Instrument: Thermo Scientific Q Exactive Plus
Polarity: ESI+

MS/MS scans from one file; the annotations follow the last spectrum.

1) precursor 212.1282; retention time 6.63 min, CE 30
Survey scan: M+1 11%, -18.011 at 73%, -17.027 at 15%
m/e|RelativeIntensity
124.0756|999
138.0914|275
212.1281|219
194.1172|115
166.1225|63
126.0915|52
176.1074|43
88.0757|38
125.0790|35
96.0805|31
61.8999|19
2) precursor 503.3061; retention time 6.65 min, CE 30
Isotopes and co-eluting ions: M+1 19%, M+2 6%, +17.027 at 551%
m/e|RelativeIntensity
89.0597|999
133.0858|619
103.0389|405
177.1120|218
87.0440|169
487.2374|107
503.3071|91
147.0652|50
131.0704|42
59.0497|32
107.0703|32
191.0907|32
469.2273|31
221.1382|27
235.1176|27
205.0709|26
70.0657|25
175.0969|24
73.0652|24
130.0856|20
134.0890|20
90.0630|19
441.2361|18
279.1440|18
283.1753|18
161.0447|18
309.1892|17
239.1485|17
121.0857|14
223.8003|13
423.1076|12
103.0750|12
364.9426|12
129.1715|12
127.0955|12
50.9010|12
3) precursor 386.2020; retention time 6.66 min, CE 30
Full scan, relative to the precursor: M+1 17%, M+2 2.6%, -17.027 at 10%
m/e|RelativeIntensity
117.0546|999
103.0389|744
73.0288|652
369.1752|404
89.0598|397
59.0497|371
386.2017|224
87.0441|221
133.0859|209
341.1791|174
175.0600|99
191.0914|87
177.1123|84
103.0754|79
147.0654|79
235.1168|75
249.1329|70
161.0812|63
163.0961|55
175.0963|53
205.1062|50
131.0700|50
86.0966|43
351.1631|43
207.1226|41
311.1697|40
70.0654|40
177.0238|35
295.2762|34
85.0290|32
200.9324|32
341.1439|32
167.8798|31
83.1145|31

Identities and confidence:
1 (212.1282): The ion is C11H18NO3+.
Peaks:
  124.0756 C7H10NO+ (C4H8O2 lost)
  126.0915 C7H12NO+ (C4H6O2 lost)
  138.0914 C8H12NO+ (C3H6O2 lost)
  166.1225 C10H16NO+ (CH2O2 lost)
  176.1074 C11H14NO+ (2 H2O lost)
  194.1172 C11H16NO2+ (H2O lost)
  212.1281 C11H18NO3+ precursor
2 (503.3061): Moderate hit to undecaethylene glycol, OCCOCCOCCOCCOCCOCCOCCOCCOCCOCCOCCO; C22H46O12 as [M+H]+. The formula is firmer than the structure. (Organooxygen compounds).
Peaks:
  87.0440 C4H7O2+
  89.0597 C4H9O2+
  107.0703 C4H11O3+
  131.0704 C6H11O3+
  175.0969 C8H15O4+
  177.1120 C8H17O4+
  221.1382 C10H21O5+
  239.1485 C10H23O6+
  283.1753 C12H27O7+
  503.3071 C22H47O12+ precursor
3 (386.2020): C15H32NO10+; most likely C15H28O10 as [M+NH4]+. No structure assigned.
Peaks:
  59.0497 C3H7O+
  73.0288 C3H5O2+
  87.0441 C4H7O2+
  89.0598 C4H9O2+
  103.0389 C4H7O3+
  103.0754 C5H11O2+
  117.0546 C5H9O3+
  131.0700 C6H11O3+
  147.0654 C6H11O4+
  161.0812 C7H13O4+
  163.0961 C7H15O4+
  175.0600 C7H11O5+
  175.0963 C8H15O4+
  177.1123 C8H17O4+
  191.0914 C8H15O5+
  205.1062 C9H17O5+
  207.1226 C9H19O5+
  235.1168 C10H19O6+
  249.1329 C11H21O6+
  311.1697 C13H27O8+ (C2H5NO2 lost)
  341.1791 C14H29O9+ (CH3NO lost)
  369.1752 C15H29O10+ (NH3 lost)
  386.2017 C15H32NO10+ precursor
Chance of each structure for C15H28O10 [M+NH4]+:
  COC(=O)COCCOCCOCCOCCOCCOCC(=O)O 11%
  O=COCCOCCOCCOCCOCCOCCOCC(=O)O (in silico) 4%
  none of these 85%
